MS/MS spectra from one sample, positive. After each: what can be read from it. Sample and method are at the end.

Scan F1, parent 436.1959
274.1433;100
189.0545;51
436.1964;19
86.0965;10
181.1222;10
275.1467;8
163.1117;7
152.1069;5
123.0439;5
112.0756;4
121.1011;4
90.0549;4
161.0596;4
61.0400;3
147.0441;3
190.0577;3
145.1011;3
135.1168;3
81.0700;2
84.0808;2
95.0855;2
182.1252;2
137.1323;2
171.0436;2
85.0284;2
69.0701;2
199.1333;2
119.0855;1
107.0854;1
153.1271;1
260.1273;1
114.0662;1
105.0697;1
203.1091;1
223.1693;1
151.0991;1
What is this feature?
Ion C22H30NO8+, likely [M+H]+ of C22H29NO8; structure open. Estimated probability 0.99. It comes off at 3.2 min.
Assigned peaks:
  436.1964 C22H30NO8+ (precursor)
  274.1433 C16H20NO3+ (C6H10O5 lost)
  189.0545 C11H9O3+
  181.1222 C11H17O2+
  163.1117 C11H15O+
  152.1069 C9H14NO+
  123.0439 C7H7O2+
  121.1011 C9H13+
  112.0756 C6H10NO+
  86.0965 C5H12N+

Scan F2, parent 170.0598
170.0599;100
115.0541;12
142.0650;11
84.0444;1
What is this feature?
Composition C11H8NO+; not identified further. Estimated probability 1.00. It comes off at 3.1 min.
Possible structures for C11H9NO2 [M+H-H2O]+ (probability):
  3-amino-2-naphthoic acid, Nc1cc2ccccc2cc1C(=O)O, p=26%
  none of these, p=74%
Assigned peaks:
  170.0599 C11H8NO+ (precursor)
  142.0650 C10H8N+ (CO lost)
  115.0541 C9H7+ (C2HNO lost)

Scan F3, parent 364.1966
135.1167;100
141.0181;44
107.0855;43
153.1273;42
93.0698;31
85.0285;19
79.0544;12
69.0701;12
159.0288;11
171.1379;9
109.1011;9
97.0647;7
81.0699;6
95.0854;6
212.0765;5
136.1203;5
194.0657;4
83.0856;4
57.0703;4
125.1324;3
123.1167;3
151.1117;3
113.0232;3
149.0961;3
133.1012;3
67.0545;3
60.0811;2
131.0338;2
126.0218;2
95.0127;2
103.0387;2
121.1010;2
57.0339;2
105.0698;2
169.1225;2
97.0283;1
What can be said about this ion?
Ion C16H30NO8+, likely [M+NH4]+ of C16H26O8; structure open. Estimated probability 0.97. It comes off at 3.1 min.
Assigned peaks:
  212.0765 C6H14NO7+ (C10H16O lost)
  194.0657 C6H12NO6+ (C10H18O2 lost)
  171.1379 C10H19O2+ (C6H11NO6 lost)
  159.0288 C6H7O5+
  153.1273 C10H17O+
  141.0181 C6H5O4+
  135.1167 C10H15+
  109.1011 C8H13+
  107.0855 C8H11+
  97.0647 C6H9O+
  95.0854 C7H11+
  93.0698 C7H9+
  85.0285 C4H5O2+
  81.0699 C6H9+
  79.0544 C6H7+
  69.0701 C5H9+

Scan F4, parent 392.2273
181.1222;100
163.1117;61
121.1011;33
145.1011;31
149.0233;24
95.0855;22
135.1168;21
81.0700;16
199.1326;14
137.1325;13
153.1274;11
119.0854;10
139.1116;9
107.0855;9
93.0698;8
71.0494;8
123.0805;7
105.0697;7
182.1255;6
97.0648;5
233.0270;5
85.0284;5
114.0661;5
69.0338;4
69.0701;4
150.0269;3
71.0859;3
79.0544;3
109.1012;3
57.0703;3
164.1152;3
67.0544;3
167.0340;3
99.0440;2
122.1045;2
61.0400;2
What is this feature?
Ion C18H34NO8+, likely [M+NH4]+ of C18H30O8; structure open. Estimated probability 0.98. It comes off at 3.2 min.
Assigned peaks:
  199.1326 C11H19O3+ (C7H15NO5 lost)
  181.1222 C11H17O2+
  163.1117 C11H15O+
  153.1274 C10H17O+
  149.0233 C8H5O3+
  145.1011 C11H13+
  139.1116 C9H15O+
  137.1325 C10H17+
  135.1168 C10H15+
  123.0805 C8H11O+
  121.1011 C9H13+
  119.0854 C9H11+
  107.0855 C8H11+
  105.0697 C8H9+
  97.0648 C6H9O+
  95.0855 C7H11+
  93.0698 C7H9+
  85.0284 C4H5O2+
  81.0700 C6H9+
  71.0494 C4H7O+

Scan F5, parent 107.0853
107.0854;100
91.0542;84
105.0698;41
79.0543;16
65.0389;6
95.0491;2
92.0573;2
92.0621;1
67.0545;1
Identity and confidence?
Composition C8H11+; not identified further. Estimated probability 1.00. It comes off at 3.2 min.
Assigned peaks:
  107.0854 C8H11+ (precursor)
  91.0542 C7H7+ (CH4 lost)
  79.0543 C6H7+ (C2H4 lost)
  65.0389 C5H5+ (C3H6 lost)

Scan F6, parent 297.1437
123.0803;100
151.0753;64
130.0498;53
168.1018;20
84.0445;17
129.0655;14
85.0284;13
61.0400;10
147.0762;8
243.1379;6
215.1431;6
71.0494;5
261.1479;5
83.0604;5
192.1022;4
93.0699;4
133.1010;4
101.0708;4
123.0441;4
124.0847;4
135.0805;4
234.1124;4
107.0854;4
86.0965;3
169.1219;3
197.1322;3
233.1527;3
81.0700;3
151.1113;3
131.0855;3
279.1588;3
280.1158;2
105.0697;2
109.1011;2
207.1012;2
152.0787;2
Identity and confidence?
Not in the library, but it fragments like a known compound (CC=CC=CC(=O)NC(CCC(N)=O)C(=O)O) offset by +56.0262 = +C3H4O. That gives C14H20N2O5 ([M+H]+). The link is tentative. It comes off at 3.2 min.
Assigned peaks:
  168.1018 C9H14NO2+ (C5H7NO3 lost)
  151.1113 C10H15O+ (C4H6N2O4 lost)
  151.0753 C9H11O2+ (C5H10N2O3 lost)
  147.0762 C5H11N2O3+ (C9H10O2 lost)
  135.0805 C9H11O+ (C5H10N2O4 lost)
  131.0855 C10H11+ (C4H10N2O5 lost)
  130.0498 C5H8NO3+ (C9H13NO2 lost)
  129.0655 C5H9N2O2+ (C9H12O3 lost)
  123.0803 C8H11O+ (C6H10N2O4 lost)
  123.0441 C7H7O2+ (C7H14N2O3 lost)
  107.0854 C8H11+ (C6H10N2O5 lost)
  101.0708 C4H9N2O+ (C10H12O4 lost)
  85.0284 C4H5O2+
  84.0445 C4H6NO+
  83.0604 C4H7N2+
  81.0700 C6H9+
  71.0494 C4H7O+

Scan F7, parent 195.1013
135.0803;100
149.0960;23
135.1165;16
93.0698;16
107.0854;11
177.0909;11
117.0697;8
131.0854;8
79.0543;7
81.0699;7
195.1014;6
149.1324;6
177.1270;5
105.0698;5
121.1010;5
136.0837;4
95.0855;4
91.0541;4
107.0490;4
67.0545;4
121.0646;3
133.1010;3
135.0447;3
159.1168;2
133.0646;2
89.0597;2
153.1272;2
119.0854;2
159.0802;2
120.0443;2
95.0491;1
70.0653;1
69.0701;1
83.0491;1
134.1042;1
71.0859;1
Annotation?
Composition C11H15O3+; not identified further. Possibly formed in the source. Estimated probability 0.99. It comes off at 3.3 min.
Assigned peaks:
  195.1014 C11H15O3+ (precursor)
  177.0909 C11H13O2+ (H2O lost)
  149.0960 C10H13O+ (CH2O2 lost)
  135.0803 C9H11O+ (C2H4O2 lost)
  131.0854 C10H11+ (CH2O2 + H2O lost)
  121.1010 C9H13+ (C2H2O3 lost)
  117.0697 C9H9+ (C2H6O3 lost)
  107.0854 C8H11+ (C3H4O3 lost)
  107.0490 C7H7O+ (C4H8O2 lost)
  105.0698 C8H9+ (C3H6O3 lost)
  95.0855 C7H11+ (C4H4O3 lost)
  93.0698 C7H9+ (C4H6O3 lost)
  91.0541 C7H7+ (C4H8O3 lost)
  81.0699 C6H9+ (C5H6O3 lost)
  79.0543 C6H7+ (C5H8O3 lost)

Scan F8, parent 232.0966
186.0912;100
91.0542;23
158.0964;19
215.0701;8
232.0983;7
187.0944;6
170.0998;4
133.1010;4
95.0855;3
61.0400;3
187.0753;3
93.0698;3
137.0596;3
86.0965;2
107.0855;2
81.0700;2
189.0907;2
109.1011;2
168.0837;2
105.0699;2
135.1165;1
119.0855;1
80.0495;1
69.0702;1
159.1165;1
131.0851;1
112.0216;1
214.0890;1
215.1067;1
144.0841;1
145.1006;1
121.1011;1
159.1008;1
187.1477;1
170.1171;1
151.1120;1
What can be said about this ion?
Composition C13H14NO3+; not identified further. Estimated probability 1.00. It comes off at 3.2 min.
Assigned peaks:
  232.0983 C13H14NO3+ (precursor)
  215.0701 C13H11O3+ (NH3 lost)
  186.0912 C12H12NO+ (CH2O2 lost)
  158.0964 C11H12N+ (C2H2O3 lost)
  91.0542 C7H7+ (C6H7NO3 lost)

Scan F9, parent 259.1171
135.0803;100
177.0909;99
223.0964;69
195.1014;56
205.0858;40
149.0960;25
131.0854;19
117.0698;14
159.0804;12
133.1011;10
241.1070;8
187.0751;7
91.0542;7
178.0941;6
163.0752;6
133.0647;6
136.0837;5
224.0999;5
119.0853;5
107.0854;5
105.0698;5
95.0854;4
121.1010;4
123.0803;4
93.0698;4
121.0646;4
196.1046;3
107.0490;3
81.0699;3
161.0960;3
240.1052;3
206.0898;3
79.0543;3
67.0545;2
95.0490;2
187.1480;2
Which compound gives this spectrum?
Ion C12H19O6+, likely [M+H]+ of C12H18O6; structure open. Estimated probability 0.97. It comes off at 3.3 min.
Assigned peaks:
  241.1070 C12H17O5+ (H2O lost)
  223.0964 C12H15O4+ (2 H2O lost)
  205.0858 C12H13O3+ (3 H2O lost)
  195.1014 C11H15O3+ (CH2O2 + H2O lost)
  187.0751 C12H11O2+ (H8O4 lost)
  177.0909 C11H13O2+ (CH6O4 lost)
  163.0752 C10H11O2+ (C2H8O4 lost)
  159.0804 C11H11O+ (CH8O5 lost)
  149.0960 C10H13O+ (C2H6O5 lost)
  135.0803 C9H11O+ (C3H8O5 lost)
  133.1011 C10H13+ (C2H6O6 lost)
  133.0647 C9H9O+ (C3H10O5 lost)
  131.0854 C10H11+ (C2H8O6 lost)
  123.0803 C8H11O+ (C4H8O5 lost)
  121.1010 C9H13+ (C3H6O6 lost)
  119.0853 C9H11+ (C3H8O6 lost)
  117.0698 C9H9+ (C3H10O6 lost)
  107.0854 C8H11+ (C4H8O6 lost)
  105.0698 C8H9+ (C4H10O6 lost)
  95.0854 C7H11+ (C5H8O6 lost)
  91.0542 C7H7+ (C5H12O6 lost)

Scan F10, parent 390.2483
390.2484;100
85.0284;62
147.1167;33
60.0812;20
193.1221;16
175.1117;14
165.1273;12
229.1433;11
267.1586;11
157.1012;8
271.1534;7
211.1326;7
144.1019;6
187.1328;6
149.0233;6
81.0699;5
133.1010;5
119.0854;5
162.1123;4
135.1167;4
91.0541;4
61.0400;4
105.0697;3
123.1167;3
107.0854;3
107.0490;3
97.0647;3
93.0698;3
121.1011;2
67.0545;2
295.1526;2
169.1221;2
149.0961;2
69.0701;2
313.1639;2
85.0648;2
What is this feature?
Ion C19H36NO7+, likely [M+H]+ of C19H35NO7; structure open. Estimated probability 0.98. It comes off at 3.1 min.
Assigned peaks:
  390.2484 C19H36NO7+ (precursor)
  271.1534 C14H23O5+ (C5H13NO2 lost)
  229.1433 C12H21O4+ (C7H15NO3 lost)
  211.1326 C12H19O3+ (C7H17NO4 lost)
  193.1221 C12H17O2+ (C7H19NO5 lost)
  187.1328 C10H19O3+
  175.1117 C12H15O+
  165.1273 C11H17O+
  162.1123 C7H16NO3+
  157.1012 C12H13+
  149.0233 C8H5O3+
  147.1167 C11H15+
  144.1019 C7H14NO2+
  135.1167 C10H15+
  133.1010 C10H13+
  123.1167 C9H15+
  119.0854 C9H11+
  107.0854 C8H11+
  107.0490 C7H7O+
  105.0697 C8H9+
  97.0647 C6H9O+
  93.0698 C7H9+
  91.0541 C7H7+
  85.0284 C4H5O2+
  81.0699 C6H9+
  60.0812 C3H10N+

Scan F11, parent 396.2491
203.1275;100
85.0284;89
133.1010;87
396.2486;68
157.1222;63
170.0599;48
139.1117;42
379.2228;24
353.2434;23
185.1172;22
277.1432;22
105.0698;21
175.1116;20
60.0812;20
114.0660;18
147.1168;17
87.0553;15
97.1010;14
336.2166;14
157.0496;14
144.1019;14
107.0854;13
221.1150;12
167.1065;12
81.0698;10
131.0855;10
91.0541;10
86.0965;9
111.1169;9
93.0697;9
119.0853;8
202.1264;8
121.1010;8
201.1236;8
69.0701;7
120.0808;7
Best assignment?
C20H34N3O5+ fits the precursor and fragments; [M+H]+ of C20H33N3O5. Structure not assigned. It comes off at 3.1 min.
Assigned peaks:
  396.2486 C20H34N3O5+ (precursor)
  379.2228 C20H31N2O5+ (NH3 lost)
  353.2434 C19H33N2O4+ (HNCO lost)
  336.2166 C19H30NO4+ (CH4N2O lost)
  277.1432 C16H21O4+ (C4H13N3O lost)
  221.1150 C11H15N3O2+•
  203.1275 C10H19O4+ (C10H15N3O lost)
  201.1236 C9H17N2O3+ (C11H17NO2 lost)
  185.1172 C10H17O3+
  175.1116 C12H15O+
  170.0599 C11H8NO+
  167.1065 C10H15O2+
  157.1222 C9H17O2+
  157.0496 C7H9O4+
  147.1168 C11H15+
  144.1019 C7H14NO2+
  139.1117 C9H15O+
  133.1010 C10H13+
  131.0855 C10H11+
  121.1010 C9H13+
  120.0808 C8H10N+
  119.0853 C9H11+
  114.0660 C4H8N3O+
  111.1169 C8H15+
  107.0854 C8H11+
  105.0698 C8H9+
  97.1010 C7H13+
  93.0697 C7H9+
  91.0541 C7H7+
  87.0553 C3H7N2O+
  86.0965 C5H12N+
  85.0284 C4H5O2+
  81.0698 C6H9+
  69.0701 C5H9+
  60.0812 C3H10N+

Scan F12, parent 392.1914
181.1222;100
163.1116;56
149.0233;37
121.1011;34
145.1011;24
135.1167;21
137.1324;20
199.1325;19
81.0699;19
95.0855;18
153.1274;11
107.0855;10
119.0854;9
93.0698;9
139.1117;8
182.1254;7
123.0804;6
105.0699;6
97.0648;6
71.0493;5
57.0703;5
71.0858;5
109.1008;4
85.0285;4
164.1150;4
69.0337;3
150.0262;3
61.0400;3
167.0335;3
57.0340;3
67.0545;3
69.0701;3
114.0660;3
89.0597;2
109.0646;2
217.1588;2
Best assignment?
Ion C17H30NO9+, likely [M+NH4]+ of C17H26O9; structure open. Estimated probability 0.98. It comes off at 3.2 min.
Assigned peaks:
  199.1325 C11H19O3+ (C6H11NO6 lost)
  181.1222 C11H17O2+
  163.1116 C11H15O+
  153.1274 C10H17O+
  149.0233 C8H5O3+
  145.1011 C11H13+
  139.1117 C9H15O+
  137.1324 C10H17+
  135.1167 C10H15+
  123.0804 C8H11O+
  121.1011 C9H13+
  119.0854 C9H11+
  107.0855 C8H11+
  105.0699 C8H9+
  97.0648 C6H9O+
  95.0855 C7H11+
  93.0698 C7H9+
  81.0699 C6H9+
  71.0858 C5H11+
  71.0493 C4H7O+
  57.0703 C4H9+

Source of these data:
Species: Homo sapiens
Acquired on: Q Exactive
Preparation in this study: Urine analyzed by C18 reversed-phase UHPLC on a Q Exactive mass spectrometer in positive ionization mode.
Method: C18 RP-UHPLC positive mode, Q Exactive
Material: urine
Clinical group: healthy
Project: SEED Grants - - Urine
